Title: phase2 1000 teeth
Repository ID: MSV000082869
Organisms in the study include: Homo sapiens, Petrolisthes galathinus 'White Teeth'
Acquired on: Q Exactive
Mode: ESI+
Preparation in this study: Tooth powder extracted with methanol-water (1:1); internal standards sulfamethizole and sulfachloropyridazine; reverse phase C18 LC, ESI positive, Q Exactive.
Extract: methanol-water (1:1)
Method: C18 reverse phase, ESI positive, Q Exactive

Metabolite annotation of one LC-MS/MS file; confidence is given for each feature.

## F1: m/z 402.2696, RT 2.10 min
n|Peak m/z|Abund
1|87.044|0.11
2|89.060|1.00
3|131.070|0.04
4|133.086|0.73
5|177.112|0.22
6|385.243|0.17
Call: Likely formula C17H36O9 ([M+NH4]+, ion C17H40NO9+). Estimated probability 0.98.
Structure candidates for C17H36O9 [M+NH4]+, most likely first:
- COCCOCCOCCOCCOCCOCCOCCOCCO 23%
- OCCOCCOCCOCCCOCCOCCOCCOCCO (in silico) 6%
- OCCOCCOCCCOCCOCCOCCOCCOCCO (in silico) 3%
- something else 68%
Peak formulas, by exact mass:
- 385.243 C17H37O9+ loss of NH3
- 177.112 C8H17O4+
- 133.086 C6H13O3+
- 131.070 C6H11O3+
- 89.060 C4H9O2+
- 87.044 C4H7O2+

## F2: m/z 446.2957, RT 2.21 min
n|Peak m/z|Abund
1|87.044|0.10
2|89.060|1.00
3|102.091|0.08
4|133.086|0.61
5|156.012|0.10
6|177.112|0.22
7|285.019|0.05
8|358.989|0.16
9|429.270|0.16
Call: Likely formula C19H40O10 ([M+NH4]+, ion C19H44NO10+). Class: Organooxygen compounds. Estimated probability 0.97.
Structure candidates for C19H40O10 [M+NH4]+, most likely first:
- CC(O)COCCOCCOCCOCCOCCOCCOCCOCCO 27%
- CC(CO)OCCOCCOCCOCCOCCOCCOCCOCCO (in silico) 9%
- nonaethylene glycol monomethyl ether, COCCOCCOCCOCCOCCOCCOCCOCCOCCO 7%
- OCCCOCCOCCOCCOCCOCCOCCOCCOCCO (in silico) 4%
- something else 53%
Peak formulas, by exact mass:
- 429.270 C19H41O10+ loss of NH3
- 177.112 C8H17O4+
- 133.086 C6H13O3+
- 89.060 C4H9O2+
- 87.044 C4H7O2+

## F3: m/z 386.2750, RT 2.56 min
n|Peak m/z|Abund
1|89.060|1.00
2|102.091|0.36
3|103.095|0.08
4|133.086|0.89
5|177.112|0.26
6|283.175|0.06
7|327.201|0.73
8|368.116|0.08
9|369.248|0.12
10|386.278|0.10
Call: The ion is C17H40NO8+. Class: Organooxygen compounds. Estimated probability 1.00.
Peak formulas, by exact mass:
- 386.278 C17H40NO8+ (precursor)
- 369.248 C17H37O8+ loss of NH3
- 327.201 C14H31O8+ loss of C3H9N
- 283.175 C12H27O7+ loss of C5H13NO
- 177.112 C8H17O4+
- 133.086 C6H13O3+
- 89.060 C4H9O2+

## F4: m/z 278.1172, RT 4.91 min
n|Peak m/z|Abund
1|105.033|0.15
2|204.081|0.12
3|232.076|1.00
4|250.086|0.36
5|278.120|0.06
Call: The ion is C18H16NO2+. Class: Benzene and substituted derivatives. Estimated probability 0.99.
Peak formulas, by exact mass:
- 278.120 C18H16NO2+ (precursor)
- 250.086 C16H12NO2+ loss of C2H4
- 232.076 C16H10NO+ loss of C2H6O
- 204.081 C15H10N+ loss of C3H6O2
- 105.033 C7H5O+ loss of C11H11NO
